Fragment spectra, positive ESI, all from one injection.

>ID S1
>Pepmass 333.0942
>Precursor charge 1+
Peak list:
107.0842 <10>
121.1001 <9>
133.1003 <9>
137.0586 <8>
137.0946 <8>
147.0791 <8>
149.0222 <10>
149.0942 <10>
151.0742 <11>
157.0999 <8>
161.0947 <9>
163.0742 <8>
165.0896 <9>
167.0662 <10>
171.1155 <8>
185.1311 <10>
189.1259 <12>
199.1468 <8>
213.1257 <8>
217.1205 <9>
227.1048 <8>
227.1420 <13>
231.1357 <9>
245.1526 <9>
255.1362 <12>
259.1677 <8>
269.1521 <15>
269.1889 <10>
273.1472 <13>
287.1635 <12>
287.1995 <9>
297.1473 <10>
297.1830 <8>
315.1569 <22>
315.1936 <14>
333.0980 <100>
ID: Unassigned. RT = 721 s

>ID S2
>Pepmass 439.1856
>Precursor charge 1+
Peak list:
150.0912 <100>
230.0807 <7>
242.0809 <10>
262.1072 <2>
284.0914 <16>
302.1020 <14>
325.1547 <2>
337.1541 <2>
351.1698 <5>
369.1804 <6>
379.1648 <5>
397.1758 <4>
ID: The ion is C24H27N2O6+. Estimated probability 0.95. RT = 751 s.
Annotated peaks: 150.0912 C9H12NO+; 230.0807 C13H12NO3+; 242.0809 C14H12NO3+ (C10H15NO3 lost); 284.0914 C16H14NO4+ (C8H13NO2 lost); 302.1020 C16H16NO5+ (C8H11NO lost); 351.1698 C21H23N2O3+ (C3H4O3 lost); 369.1804 C21H25N2O4+ (C3H2O2 lost); 379.1648 C22H23N2O4+ (C2H4O2 lost); 397.1758 C22H25N2O5+ (C2H2O lost)

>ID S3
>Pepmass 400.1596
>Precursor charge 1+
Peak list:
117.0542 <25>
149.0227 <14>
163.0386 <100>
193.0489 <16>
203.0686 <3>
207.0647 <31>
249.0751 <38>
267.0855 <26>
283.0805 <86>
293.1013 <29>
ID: Likely formula C18H22O9 ([M+NH4]+, ion C18H26NO9+). Estimated probability 0.94. RT = 796 s.
Annotated peaks: 117.0542 C5H9O3+; 149.0227 C8H5O3+; 163.0386 C9H7O3+; 193.0489 C10H9O4+; 207.0647 C11H11O4+ (C7H15NO5 lost); 249.0751 C13H13O5+ (C5H13NO4 lost); 267.0855 C13H15O6+ (C5H11NO3 lost); 283.0805 C13H15O7+ (C5H11NO2 lost); 293.1013 C15H17O6+ (C3H9NO3 lost)

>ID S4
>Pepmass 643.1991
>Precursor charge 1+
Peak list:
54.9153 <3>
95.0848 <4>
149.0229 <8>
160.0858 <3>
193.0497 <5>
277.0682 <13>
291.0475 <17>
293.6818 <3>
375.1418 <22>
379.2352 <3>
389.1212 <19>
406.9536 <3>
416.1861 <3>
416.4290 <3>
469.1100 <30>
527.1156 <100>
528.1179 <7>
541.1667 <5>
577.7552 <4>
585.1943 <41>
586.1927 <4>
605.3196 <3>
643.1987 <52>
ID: Likely formula C30H36O14 ([M+Na]+, ion C30H36NaO14+). Estimated probability 0.91. RT = 861 s.
Annotated peaks: 149.0229 C8H5O3+; 193.0497 C10H9O4+; 277.0682 C12H14NaO6+; 291.0475 C12H12NaO7+; 375.1418 C18H24NaO7+; 389.1212 C18H22NaO8+; 469.1100 C22H22NaO10+ (C8H14O4 lost); 527.1156 C24H24NaO12+ (C6H12O2 lost); 541.1667 C26H30NaO11+ (C4H6O3 lost); 643.1987 precursor

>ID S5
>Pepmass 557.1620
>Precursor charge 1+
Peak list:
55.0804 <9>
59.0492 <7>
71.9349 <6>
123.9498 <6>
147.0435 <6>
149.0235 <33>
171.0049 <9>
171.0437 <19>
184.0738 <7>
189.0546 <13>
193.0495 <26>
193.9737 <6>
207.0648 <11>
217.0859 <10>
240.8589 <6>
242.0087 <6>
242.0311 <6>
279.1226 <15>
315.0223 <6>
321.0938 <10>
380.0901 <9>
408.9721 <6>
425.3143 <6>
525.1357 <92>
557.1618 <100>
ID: Likely formula C26H30O12 ([M+Na]+, ion C26H30NaO12+). Estimated probability 0.91. RT = 872 s.
Annotated peaks: 59.0492 C3H7O+; 147.0435 C9H7O2+; 149.0235 C8H5O3+; 171.0437 C11H7O2+; 189.0546 C11H9O3+; 193.0495 C10H9O4+; 207.0648 C11H11O4+; 217.0859 C13H13O3+; 279.1226 C15H19O5+; 321.0938 C14H18NaO7+; 525.1357 C25H26NaO11+ (CH4O lost); 557.1618 precursor

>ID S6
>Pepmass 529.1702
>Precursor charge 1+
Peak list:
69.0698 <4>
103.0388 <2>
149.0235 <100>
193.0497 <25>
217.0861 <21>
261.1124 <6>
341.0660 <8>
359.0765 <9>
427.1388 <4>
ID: Ion formula probably C27H29O11+. Estimated probability 0.65. RT = 910 s.
Annotated peaks: 149.0235 C8H5O3+; 193.0497 C10H9O4+; 217.0861 C13H13O3+; 261.1124 C15H17O4+; 341.0660 C18H13O7+ (C9H16O4 lost); 359.0765 C18H15O8+ (C9H14O3 lost); 427.1388 C23H23O8+ (C4H6O3 lost)

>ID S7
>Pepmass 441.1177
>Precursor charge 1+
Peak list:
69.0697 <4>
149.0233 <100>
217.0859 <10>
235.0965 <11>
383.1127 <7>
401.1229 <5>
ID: Ion formula probably C23H21O9+. Estimated probability 0.61. RT = 915 s.
Annotated peaks: 69.0697 C5H9+; 149.0233 C8H5O3+; 217.0859 C13H13O3+; 235.0965 C13H15O4+; 383.1127 C21H19O7+ (C2H2O2 lost)

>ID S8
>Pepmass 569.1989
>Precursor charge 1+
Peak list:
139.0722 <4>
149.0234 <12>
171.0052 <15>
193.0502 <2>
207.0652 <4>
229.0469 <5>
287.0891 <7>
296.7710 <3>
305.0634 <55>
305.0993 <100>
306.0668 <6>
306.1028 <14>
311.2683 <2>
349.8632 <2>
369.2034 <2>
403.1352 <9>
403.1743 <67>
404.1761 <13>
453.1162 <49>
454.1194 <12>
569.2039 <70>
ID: Unknown. RT = 963 s

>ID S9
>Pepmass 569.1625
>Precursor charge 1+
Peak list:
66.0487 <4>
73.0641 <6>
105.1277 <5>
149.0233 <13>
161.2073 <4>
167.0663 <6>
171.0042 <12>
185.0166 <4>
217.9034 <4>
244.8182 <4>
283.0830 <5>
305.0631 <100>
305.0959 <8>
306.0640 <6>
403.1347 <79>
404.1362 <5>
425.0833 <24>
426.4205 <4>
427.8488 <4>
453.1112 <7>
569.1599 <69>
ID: Likely formula C27H30O12 ([M+Na]+, ion C27H30NaO12+). Estimated probability 0.96. RT = 976 s.
Annotated peaks: 73.0641 C4H9O+; 149.0233 C8H5O3+; 305.0631 C13H14NaO7+; 305.0959 C23H13O+; 403.1347 C19H24NaO8+ (C8H6O4 lost); 425.0833 C20H18NaO9+ (C7H12O3 lost); 569.1599 precursor

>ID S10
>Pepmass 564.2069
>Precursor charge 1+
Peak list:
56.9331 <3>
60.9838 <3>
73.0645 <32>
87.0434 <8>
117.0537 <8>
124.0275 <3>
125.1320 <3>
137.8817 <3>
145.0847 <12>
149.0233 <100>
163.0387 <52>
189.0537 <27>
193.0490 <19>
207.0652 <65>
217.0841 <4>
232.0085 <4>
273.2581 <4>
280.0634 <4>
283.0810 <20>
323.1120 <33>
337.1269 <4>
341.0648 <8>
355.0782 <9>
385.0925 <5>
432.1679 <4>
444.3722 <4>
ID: Likely formula C27H30O12 ([M+NH4]+, ion C27H34NO12+). Estimated probability 0.98. RT = 978 s.
Annotated peaks: 73.0645 C4H9O+; 87.0434 C4H7O2+; 117.0537 C5H9O3+; 149.0233 C8H5O3+; 163.0387 C9H7O3+; 189.0537 C11H9O3+; 193.0490 C10H9O4+; 207.0652 C11H11O4+; 232.0085 C7H6NO8+; 283.0810 C13H15O7+; 323.1120 C16H19O7+; 341.0648 C18H13O7+; 385.0925 C20H17O8+ (C7H17NO4 lost)

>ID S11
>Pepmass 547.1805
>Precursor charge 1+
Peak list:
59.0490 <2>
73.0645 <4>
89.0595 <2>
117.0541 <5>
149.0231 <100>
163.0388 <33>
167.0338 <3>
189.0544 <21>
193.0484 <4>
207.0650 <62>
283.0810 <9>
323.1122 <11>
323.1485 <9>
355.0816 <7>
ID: Ion formula probably C27H31O12+. Estimated probability 0.65. RT = 980 s.
Annotated peaks: 117.0541 C5H9O3+; 149.0231 C8H5O3+; 163.0388 C9H7O3+; 189.0544 C11H9O3+; 193.0484 C10H9O4+; 207.0650 C11H11O4+; 283.0810 C13H15O7+; 323.1122 C16H19O7+; 323.1485 C17H23O6+; 355.0816 C19H15O7+ (C8H16O5 lost)

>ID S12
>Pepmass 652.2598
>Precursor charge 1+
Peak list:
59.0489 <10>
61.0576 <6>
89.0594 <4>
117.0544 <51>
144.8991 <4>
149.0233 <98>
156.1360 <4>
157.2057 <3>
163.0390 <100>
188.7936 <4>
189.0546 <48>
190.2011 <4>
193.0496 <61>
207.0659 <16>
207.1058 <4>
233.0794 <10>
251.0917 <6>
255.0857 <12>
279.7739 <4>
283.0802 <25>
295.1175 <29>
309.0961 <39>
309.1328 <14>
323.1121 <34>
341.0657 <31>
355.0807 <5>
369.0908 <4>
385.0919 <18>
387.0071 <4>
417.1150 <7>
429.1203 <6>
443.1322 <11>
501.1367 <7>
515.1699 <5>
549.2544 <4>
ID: Likely formula C31H38O14 ([M+NH4]+, ion C31H42NO14+). Estimated probability 0.95. RT = 980 s.
Annotated peaks: 59.0489 C3H7O+; 117.0544 C5H9O3+; 149.0233 C8H5O3+; 163.0390 C9H7O3+; 189.0546 C11H9O3+; 193.0496 C10H9O4+; 251.0917 C13H15O5+; 255.0857 C12H15O6+; 283.0802 C13H15O7+; 295.1175 C15H19O6+; 309.0961 C15H17O7+; 309.1328 C16H21O6+; 323.1121 C16H19O7+; 341.0657 C18H13O7+; 355.0807 C19H15O7+; 385.0919 C20H17O8+; 443.1322 C23H23O9+

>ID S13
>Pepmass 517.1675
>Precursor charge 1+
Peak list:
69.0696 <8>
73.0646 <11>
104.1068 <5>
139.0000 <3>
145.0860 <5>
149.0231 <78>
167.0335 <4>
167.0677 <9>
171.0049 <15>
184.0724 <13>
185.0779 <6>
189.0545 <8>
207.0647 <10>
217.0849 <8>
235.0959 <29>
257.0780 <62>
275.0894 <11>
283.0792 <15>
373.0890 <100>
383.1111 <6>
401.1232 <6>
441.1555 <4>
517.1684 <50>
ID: Likely formula C24H30O11 ([M+Na]+, ion C24H30NaO11+). Class: Carboxylic acids and derivatives. Estimated probability 0.93. RT = 984 s.
Annotated peaks: 69.0696 C5H9+; 73.0646 C4H9O+; 145.0860 C7H13O3+; 149.0231 C8H5O3+; 167.0677 C7H12NaO3+; 184.0724 C9H12O4+•; 189.0545 C11H9O3+; 207.0647 C11H11O4+; 217.0849 C13H13O3+; 235.0959 C13H15O4+; 257.0780 C13H14NaO4+; 275.0894 C13H16NaO5+; 283.0792 C11H16NaO7+; 373.0890 C17H18NaO8+ (C7H12O3 lost); 383.1111 C21H19O7+ (C3H11NaO4 lost); 401.1232 C21H21O8+ (C3H9NaO3 lost); 517.1684 precursor

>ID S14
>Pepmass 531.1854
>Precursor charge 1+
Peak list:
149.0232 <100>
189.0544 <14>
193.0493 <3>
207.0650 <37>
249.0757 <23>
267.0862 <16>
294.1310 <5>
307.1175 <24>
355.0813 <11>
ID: Ion formula probably C27H31O11+. Estimated probability 0.53. RT = 984 s.
Annotated peaks: 149.0232 C8H5O3+; 189.0544 C11H9O3+; 207.0650 C11H11O4+; 249.0757 C13H13O5+; 267.0862 C13H15O6+; 307.1175 C16H19O6+; 355.0813 C19H15O7+ (C8H16O4 lost)

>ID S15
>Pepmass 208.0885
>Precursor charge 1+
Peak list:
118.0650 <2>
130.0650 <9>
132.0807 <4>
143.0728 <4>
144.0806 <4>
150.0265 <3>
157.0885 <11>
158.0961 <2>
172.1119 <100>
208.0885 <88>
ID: Likely formula C12H14ClN ([M+H]+, ion C12H15ClN+). Estimated probability 0.96. RT = 992 s.
Annotated peaks: 130.0650 C9H8N+ (C3H7Cl lost); 132.0807 C9H10N+ (C3H5Cl lost); 144.0806 C10H10N+ (C2H5Cl lost); 172.1119 C12H14N+ (HCl lost); 208.0885 precursor

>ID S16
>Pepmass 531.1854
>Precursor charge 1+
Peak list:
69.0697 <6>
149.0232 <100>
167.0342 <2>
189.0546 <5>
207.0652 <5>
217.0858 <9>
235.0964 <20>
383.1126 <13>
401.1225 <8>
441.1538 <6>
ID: The ion is C27H31O11+. Estimated probability 0.97. RT = 1011 s.
Annotated peaks: 69.0697 C5H9+; 149.0232 C8H5O3+; 189.0546 C11H9O3+; 207.0652 C11H11O4+; 217.0858 C13H13O3+; 235.0964 C13H15O4+; 383.1126 C21H19O7+ (C6H12O4 lost); 401.1225 C21H21O8+ (C6H10O3 lost); 441.1538 C24H25O8+ (C3H6O3 lost)

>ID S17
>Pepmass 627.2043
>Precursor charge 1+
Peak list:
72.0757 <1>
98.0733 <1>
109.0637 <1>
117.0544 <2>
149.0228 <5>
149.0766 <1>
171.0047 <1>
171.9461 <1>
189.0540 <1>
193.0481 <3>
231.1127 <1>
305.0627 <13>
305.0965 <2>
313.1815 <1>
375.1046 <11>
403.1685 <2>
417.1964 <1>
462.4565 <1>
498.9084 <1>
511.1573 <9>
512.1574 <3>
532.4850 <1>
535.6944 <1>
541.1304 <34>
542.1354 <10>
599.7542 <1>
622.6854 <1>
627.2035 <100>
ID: Likely formula C30H36O13 ([M+Na]+, ion C30H36NaO13+). Estimated probability 0.94. RT = 1014 s.
Annotated peaks: 109.0637 C7H9O+; 117.0544 C5H9O3+; 149.0228 C8H5O3+; 189.0540 C11H9O3+; 305.0627 C13H14NaO7+; 305.0965 C23H13O+; 375.1046 C17H20NaO8+; 403.1685 C29H23O2+; 511.1573 C25H28NaO10+ (C5H8O3 lost); 541.1304 C25H26NaO12+ (C5H10O lost); 627.2035 precursor

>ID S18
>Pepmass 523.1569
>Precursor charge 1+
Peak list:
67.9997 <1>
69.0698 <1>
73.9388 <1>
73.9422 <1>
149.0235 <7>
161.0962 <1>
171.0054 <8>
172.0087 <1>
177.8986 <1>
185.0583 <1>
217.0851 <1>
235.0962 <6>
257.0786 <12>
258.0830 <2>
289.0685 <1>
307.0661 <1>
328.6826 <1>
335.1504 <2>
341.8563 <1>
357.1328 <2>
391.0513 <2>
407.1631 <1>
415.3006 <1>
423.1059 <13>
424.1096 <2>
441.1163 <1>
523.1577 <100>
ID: Likely formula C26H28O10 ([M+Na]+, ion C26H28NaO10+). Estimated probability 0.95. RT = 1029 s.
Annotated peaks: 69.0698 C5H9+; 149.0235 C8H5O3+; 161.0962 C11H13O+; 217.0851 C13H13O3+; 235.0962 C13H15O4+; 257.0786 C13H14NaO4+; 289.0685 C13H14NaO6+; 307.0661 C11H15O10+; 357.1328 C20H21O6+ (C6H7NaO4 lost); 423.1059 C23H19O8+ (C3H9NaO2 lost); 523.1577 precursor

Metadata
Source given for the study: environmental samples
Mass spectrometer: Q Exactive
Preparation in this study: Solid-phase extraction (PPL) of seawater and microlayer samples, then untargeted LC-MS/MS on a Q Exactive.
Setting: seaspray mesocosm
Extract: solid-phase extraction (PPL)
Material: dissolved organic matter
Title: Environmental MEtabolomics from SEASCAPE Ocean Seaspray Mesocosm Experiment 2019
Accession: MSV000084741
